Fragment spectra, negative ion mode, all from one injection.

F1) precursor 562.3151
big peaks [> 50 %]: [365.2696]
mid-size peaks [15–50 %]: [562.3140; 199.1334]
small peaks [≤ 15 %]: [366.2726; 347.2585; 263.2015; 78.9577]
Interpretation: Ion C27H49NO9P-, likely [M-H]- of C27H50NO9P; structure open. Likely class: Glycerophospholipids. Confidence 0.97. CE 27.5.
Annotated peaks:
  m/z 562.3140 C27H49NO9P- precursor
  m/z 365.2696 C22H37O4-
  m/z 347.2585 C22H35O3-
  m/z 263.2015 C17H27O2-
  m/z 199.1334 C11H19O3-

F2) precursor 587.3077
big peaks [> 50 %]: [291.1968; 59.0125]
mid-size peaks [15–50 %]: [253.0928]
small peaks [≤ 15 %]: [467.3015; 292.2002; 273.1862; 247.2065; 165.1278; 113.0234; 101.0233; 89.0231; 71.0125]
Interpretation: The ion is C29H47O12-. Likely class: Fatty Acyls. Confidence 0.95. CE 27.5.
Structure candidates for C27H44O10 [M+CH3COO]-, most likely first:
  CCC=CCC1C(=O)C=CC1CCCCCCCC(=O)OCC(O)COC1OC(CO)C(O)C(O)C1O: 14%
  something else: 86%
Annotated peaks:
  m/z 467.3015 C26H43O7-
  m/z 291.1968 C18H27O3-
  m/z 273.1862 C18H25O2-
  m/z 253.0928 C9H17O8-
  m/z 247.2065 C17H27O-
  m/z 165.1278 C11H17O-

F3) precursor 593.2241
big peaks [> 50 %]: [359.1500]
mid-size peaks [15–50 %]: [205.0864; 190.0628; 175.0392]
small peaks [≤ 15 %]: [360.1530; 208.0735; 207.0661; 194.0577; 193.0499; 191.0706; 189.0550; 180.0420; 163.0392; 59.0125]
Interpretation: Ion C29H37O13-, likely [M-H]- of C29H38O13; structure open. Confidence 0.98. CE 27.5.
Annotated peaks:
  m/z 359.1500 C20H23O6-
  m/z 208.0735 C11H12O4-•
  m/z 207.0661 C11H11O4-
  m/z 205.0864 C12H13O3-
  m/z 193.0499 C10H9O4-
  m/z 191.0706 C11H11O3-
  m/z 190.0628 C11H10O3-•
  m/z 189.0550 C11H9O3-
  m/z 180.0420 C9H8O4-•
  m/z 175.0392 C10H7O3-
  m/z 163.0392 C9H7O3-

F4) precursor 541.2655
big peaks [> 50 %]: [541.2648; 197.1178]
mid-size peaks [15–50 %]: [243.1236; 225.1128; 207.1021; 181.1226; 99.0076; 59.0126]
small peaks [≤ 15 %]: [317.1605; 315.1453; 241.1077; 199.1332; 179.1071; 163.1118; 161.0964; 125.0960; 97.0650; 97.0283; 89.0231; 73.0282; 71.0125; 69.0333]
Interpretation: Ion C27H41O11-, likely [M-H]- of C27H42O11; structure open. Confidence 0.96. CE 27.5.
Annotated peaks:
  m/z 541.2648 C27H41O11- precursor
  m/z 317.1605 C15H25O7-
  m/z 315.1453 C15H23O7-
  m/z 243.1236 C12H19O5-
  m/z 241.1077 C12H17O5-
  m/z 225.1128 C12H17O4-
  m/z 207.1021 C12H15O3-
  m/z 199.1332 C11H19O3-
  m/z 197.1178 C11H17O3-
  m/z 181.1226 C11H17O2-
  m/z 179.1071 C11H15O2-
  m/z 161.0964 C11H13O-
  m/z 97.0650 C6H9O-

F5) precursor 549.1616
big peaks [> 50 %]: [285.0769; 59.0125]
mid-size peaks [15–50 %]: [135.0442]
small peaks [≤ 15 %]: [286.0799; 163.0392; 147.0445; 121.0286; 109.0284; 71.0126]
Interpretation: The ion is C26H29O13-. Confidence 0.99. CE 27.5.
Annotated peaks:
  m/z 285.0769 C16H13O5-
  m/z 163.0392 C9H7O3-
  m/z 147.0445 C9H7O2-
  m/z 121.0286 C7H5O2-

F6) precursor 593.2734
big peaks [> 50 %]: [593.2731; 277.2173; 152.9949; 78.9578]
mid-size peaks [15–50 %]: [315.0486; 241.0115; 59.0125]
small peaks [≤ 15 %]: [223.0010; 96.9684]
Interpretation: Lipid: LPI 18:3 (C27H47O12P, [M-H]-). The chain is known only by its carbons and double bonds. CE 27.5.
Annotated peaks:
  m/z 593.2731 C27H46O12P- precursor
  m/z 315.0486 C9H16O10P-
  m/z 277.2173 C18H29O2-
  m/z 241.0115 C6H10O8P-
  m/z 223.0010 C6H8O7P-
  m/z 152.9949 C3H6O5P-

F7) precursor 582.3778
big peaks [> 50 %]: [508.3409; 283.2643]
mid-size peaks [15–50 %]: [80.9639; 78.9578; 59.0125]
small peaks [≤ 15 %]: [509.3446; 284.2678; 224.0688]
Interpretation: Lipid LPC 18:0 (C26H54NO7P, [M+CH3COO]-), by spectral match. CE 27.5.
Annotated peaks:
  m/z 508.3409 C25H51NO7P- (loss of C3H6O2)
  m/z 283.2643 C18H35O2-
  m/z 224.0688 C7H15NO5P-

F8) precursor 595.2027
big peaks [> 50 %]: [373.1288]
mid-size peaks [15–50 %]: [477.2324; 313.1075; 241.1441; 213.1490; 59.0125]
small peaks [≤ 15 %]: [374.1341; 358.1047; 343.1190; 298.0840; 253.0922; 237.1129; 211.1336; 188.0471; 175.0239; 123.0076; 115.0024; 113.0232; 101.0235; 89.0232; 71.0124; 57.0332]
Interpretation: The ion is C28H35O14-. Confidence 0.97. CE 27.5.
Annotated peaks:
  m/z 373.1288 C20H21O7-
  m/z 343.1190 C19H19O6-
  m/z 313.1075 C18H17O5-
  m/z 253.0922 C9H17O8-
  m/z 241.1441 C13H21O4-
  m/z 237.1129 C13H17O4-
  m/z 213.1490 C12H21O3-
  m/z 211.1336 C12H19O3-
  m/z 175.0239 C6H7O6-

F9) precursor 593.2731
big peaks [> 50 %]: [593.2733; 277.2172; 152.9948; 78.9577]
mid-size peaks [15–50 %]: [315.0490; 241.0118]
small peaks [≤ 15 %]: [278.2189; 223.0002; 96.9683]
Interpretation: lysophosphatidylinositol; LPI 18:3; C27H47O12P; [M-H]-. CE 27.5.
Annotated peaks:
  m/z 593.2733 C27H46O12P- precursor
  m/z 315.0490 C9H16O10P-
  m/z 277.2172 C18H29O2-
  m/z 241.0118 C6H10O8P-

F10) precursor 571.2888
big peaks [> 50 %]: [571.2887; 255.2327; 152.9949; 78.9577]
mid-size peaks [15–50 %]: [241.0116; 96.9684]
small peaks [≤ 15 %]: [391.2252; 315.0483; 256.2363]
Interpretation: lysophosphatidylinositol; LPI 16:0; C25H49O12P; [M-H]-. Branching and the place of the chain on the backbone are not determined. CE 27.5.
Annotated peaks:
  m/z 571.2887 C25H48O12P- precursor
  m/z 391.2252 C19H36O6P-
  m/z 315.0483 C9H16O10P-
  m/z 255.2327 C16H31O2-
  m/z 241.0116 C6H10O8P-

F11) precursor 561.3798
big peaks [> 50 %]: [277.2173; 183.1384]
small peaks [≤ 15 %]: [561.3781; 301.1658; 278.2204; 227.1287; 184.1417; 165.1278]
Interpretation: The ion is C33H53O7-. Confidence 0.97. CE 27.5.
Annotated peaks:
  m/z 561.3781 C33H53O7- precursor
  m/z 301.1658 C15H25O6-
  m/z 277.2173 C18H29O2-
  m/z 227.1287 C12H19O4-
  m/z 183.1384 C11H19O2-
  m/z 165.1278 C11H17O-

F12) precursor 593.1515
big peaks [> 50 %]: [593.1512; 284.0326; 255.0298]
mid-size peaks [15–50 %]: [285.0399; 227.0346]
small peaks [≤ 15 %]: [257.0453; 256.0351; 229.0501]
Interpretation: [M-H]- of kaempferol-3-O-rutinoside (C27H30O15); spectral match. OC1C(OCC2OC(Oc3c(-c4ccc(O)cc4)oc4cc(O)cc(O)c4c3=O)C(O)C(O)C2O)OC(C)C(O)C1O Alternative with the same formula: Kaempferol-3-O-glucosyl(1-2)rhamnoside (CC1OC(Oc2c(-c3ccc(O)cc3)oc3cc(O)cc(O)c3c2=O)C(OC2OC(CO)C(O)C(O)C2O)C(O)C1O). CE 27.5.
Annotated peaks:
  m/z 593.1512 C27H29O15- precursor
  m/z 285.0399 C15H9O6-
  m/z 284.0326 C15H8O6-•
  m/z 257.0453 C14H9O5-
  m/z 229.0501 C13H9O4-
  m/z 227.0346 C13H7O4-

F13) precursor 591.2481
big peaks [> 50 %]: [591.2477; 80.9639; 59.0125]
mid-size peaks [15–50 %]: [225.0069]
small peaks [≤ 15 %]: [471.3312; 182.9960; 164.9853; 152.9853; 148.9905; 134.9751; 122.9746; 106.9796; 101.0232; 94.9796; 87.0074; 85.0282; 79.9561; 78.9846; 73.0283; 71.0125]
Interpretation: Unknown. CE 27.5.

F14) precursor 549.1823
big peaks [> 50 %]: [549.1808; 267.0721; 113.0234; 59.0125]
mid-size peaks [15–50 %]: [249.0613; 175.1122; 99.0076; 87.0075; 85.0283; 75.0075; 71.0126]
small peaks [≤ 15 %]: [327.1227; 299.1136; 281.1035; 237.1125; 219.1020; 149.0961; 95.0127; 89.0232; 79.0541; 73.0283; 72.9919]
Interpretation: Not annotated. CE 27.5.

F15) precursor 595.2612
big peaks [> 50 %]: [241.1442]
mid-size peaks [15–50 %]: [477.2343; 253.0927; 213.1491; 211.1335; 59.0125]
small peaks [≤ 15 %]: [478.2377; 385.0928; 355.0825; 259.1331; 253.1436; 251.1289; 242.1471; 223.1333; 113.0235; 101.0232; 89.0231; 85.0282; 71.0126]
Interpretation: The ion is C26H43O15-. Confidence 0.96. CE 27.5.
Annotated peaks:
  m/z 477.2343 C22H37O11-
  m/z 253.0927 C9H17O8-
  m/z 251.1289 C14H19O4-
  m/z 241.1442 C13H21O4-
  m/z 223.1333 C13H19O3-
  m/z 213.1491 C12H21O3-
  m/z 211.1335 C12H19O3-

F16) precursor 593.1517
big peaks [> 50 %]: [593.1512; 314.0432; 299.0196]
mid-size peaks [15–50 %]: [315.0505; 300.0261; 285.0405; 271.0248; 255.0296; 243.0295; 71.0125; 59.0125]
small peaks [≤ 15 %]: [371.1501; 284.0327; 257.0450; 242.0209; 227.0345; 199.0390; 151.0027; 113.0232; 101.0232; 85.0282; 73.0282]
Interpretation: Ion C27H29O15-, likely [M-H]- of C27H30O15; structure open. Confidence 0.98. CE 27.5.
Annotated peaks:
  m/z 593.1512 C27H29O15- precursor
  m/z 371.1501 C21H23O6-
  m/z 315.0505 C16H11O7-
  m/z 314.0432 C16H10O7-•
  m/z 285.0405 C15H9O6-
  m/z 257.0450 C14H9O5-
  m/z 243.0295 C13H7O5-
  m/z 227.0345 C13H7O4-

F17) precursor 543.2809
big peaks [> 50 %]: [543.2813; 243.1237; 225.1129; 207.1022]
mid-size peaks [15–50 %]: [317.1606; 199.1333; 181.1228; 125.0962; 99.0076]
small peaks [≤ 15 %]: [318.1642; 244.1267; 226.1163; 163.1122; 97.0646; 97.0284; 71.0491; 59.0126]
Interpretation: The ion is C27H43O11-. Confidence 0.99. CE 27.5.
Annotated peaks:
  m/z 543.2813 C27H43O11- precursor
  m/z 317.1606 C15H25O7-
  m/z 243.1237 C12H19O5-
  m/z 225.1129 C12H17O4-
  m/z 207.1022 C12H15O3-
  m/z 199.1333 C11H19O3-
  m/z 181.1228 C11H17O2-
  m/z 163.1122 C11H15O-

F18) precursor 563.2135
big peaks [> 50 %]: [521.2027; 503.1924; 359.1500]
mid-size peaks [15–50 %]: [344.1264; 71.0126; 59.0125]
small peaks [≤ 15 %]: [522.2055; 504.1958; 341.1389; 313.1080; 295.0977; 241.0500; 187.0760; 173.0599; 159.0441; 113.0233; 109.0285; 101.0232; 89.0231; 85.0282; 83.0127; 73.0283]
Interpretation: The ion is C28H35O12-. Confidence 1.00. CE 27.5.
Annotated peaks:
  m/z 521.2027 C26H33O11- (loss of C2H2O)
  m/z 503.1924 C26H31O10- (loss of C2H4O2)
  m/z 359.1500 C20H23O6-
  m/z 344.1264 C19H20O6-•
  m/z 341.1389 C20H21O5-
  m/z 313.1080 C18H17O5-
  m/z 295.0977 C18H15O4-
  m/z 241.0500 C14H9O4-
  m/z 187.0760 C12H11O2-
  m/z 173.0599 C11H9O2-

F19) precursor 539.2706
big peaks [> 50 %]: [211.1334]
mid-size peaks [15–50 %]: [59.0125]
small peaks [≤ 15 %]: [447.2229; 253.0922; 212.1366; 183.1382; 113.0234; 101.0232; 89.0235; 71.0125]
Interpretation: The ion is C24H43O13-. Confidence 0.98. CE 27.5.
Annotated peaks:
  m/z 447.2229 C21H35O10- (loss of C3H8O3)
  m/z 253.0922 C9H17O8-
  m/z 211.1334 C12H19O3-
  m/z 183.1382 C11H19O2-
  m/z 89.0235 C3H5O3-

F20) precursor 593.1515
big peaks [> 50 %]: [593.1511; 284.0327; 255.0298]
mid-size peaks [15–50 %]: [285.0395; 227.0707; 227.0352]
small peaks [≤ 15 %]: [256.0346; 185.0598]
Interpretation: [M-H]-, C27H30O15, CC1OC(OCC2OC(Oc3c(-c4ccc(O)cc4)oc4cc(O)cc(O)c4c3=O)C(O)C(O)C2O)C(O)C(O)C1O, kaempferol-3-O-rutinoside [level 2] Ambiguous: Kaempferol-3-O-glucosyl(1-2)rhamnoside (CC1OC(Oc2c(-c3ccc(O)cc3)oc3cc(O)cc(O)c3c2=O)C(OC2OC(CO)C(O)C(O)C2O)C(O)C1O) fits too. CE 27.5.
Annotated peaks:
  m/z 593.1511 C27H29O15- precursor
  m/z 284.0327 C15H8O6-•
  m/z 227.0352 C13H7O4-

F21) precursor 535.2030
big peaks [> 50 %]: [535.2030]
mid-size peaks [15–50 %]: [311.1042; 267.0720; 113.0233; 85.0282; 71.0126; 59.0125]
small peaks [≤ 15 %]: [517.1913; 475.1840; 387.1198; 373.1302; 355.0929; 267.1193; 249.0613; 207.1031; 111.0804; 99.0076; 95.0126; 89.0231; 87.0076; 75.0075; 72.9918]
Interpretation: Precursor ion composition C26H25F2N8O3-; no structure assigned. CE 27.5.
Annotated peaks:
  m/z 535.2030 C26H25F2N8O3- precursor
  m/z 517.1913 C26H23F2N8O2- (loss of H2O)
  m/z 373.1302 C21H17N4O3-
  m/z 355.0929 C22H11F2N3-•
  m/z 311.1042 C18H11N6-
  m/z 267.1193 C18H16FO-
  m/z 267.0720 C13H11F2NO3-•
  m/z 207.1031 C12H15O3-
  m/z 113.0233 C3H3N3O2-•

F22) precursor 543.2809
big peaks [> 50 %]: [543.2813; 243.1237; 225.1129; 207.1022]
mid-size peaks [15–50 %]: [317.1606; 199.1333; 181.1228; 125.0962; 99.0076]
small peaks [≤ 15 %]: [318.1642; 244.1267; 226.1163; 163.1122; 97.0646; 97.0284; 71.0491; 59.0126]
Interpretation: The ion is C27H43O11-. Confidence 0.99. CE 27.5.
Annotated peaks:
  m/z 543.2813 C27H43O11- precursor
  m/z 317.1606 C15H25O7-
  m/z 243.1237 C12H19O5-
  m/z 225.1129 C12H17O4-
  m/z 207.1022 C12H15O3-
  m/z 199.1333 C11H19O3-
  m/z 181.1228 C11H17O2-
  m/z 163.1122 C11H15O-

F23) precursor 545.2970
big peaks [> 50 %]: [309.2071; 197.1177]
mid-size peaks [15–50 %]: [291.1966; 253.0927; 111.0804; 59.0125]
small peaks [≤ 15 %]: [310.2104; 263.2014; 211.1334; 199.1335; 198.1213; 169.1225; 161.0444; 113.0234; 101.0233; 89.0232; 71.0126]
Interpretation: The ion is C27H45O11-. Confidence 0.96. CE 27.5.
Annotated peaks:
  m/z 309.2071 C18H29O4-
  m/z 291.1966 C18H27O3-
  m/z 263.2014 C17H27O2-
  m/z 253.0927 C9H17O8-
  m/z 211.1334 C12H19O3-
  m/z 199.1335 C11H19O3-
  m/z 197.1177 C11H17O3-

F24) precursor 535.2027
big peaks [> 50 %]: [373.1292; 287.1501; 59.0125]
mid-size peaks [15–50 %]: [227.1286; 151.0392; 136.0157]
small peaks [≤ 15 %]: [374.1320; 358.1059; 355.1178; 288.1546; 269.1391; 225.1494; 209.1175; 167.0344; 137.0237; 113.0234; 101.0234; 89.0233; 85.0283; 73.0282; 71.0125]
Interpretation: Ion C23H35O14-, likely [M-H]- of C23H36O14; structure open. Confidence 0.94. CE 27.5.
Annotated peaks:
  m/z 373.1292 C20H21O7-
  m/z 355.1178 C20H19O6-
  m/z 287.1501 C14H23O6-
  m/z 269.1391 C14H21O5-
  m/z 227.1286 C12H19O4-
  m/z 225.1494 C13H21O3-
  m/z 209.1175 C12H17O3-
  m/z 167.0344 C8H7O4-
  m/z 151.0392 C8H7O3-
  m/z 137.0237 C7H5O3-
  m/z 136.0157 C7H4O3-•

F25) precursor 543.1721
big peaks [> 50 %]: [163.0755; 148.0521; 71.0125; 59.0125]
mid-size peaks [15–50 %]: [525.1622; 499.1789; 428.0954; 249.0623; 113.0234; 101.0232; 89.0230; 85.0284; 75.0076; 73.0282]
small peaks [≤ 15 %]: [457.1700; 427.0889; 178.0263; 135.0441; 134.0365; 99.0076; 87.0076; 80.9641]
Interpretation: Formula only (level 4): C24H23F3N8O4, [M-H]-. CE 27.5.
Annotated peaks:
  m/z 525.1622 C24H20F3N8O3- (loss of H2O)
  m/z 457.1700 C24H19F2N8- (loss of H3FO4)
  m/z 249.0623 C10H9N4O4-
  m/z 113.0234 C3H3N3O2-•

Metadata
Study organism: Sesbania cannabina
Acquired on: Q Exactive
Dataset: Reference metabolome of Sesbania cannabina, several tissues, redundant spectra removed
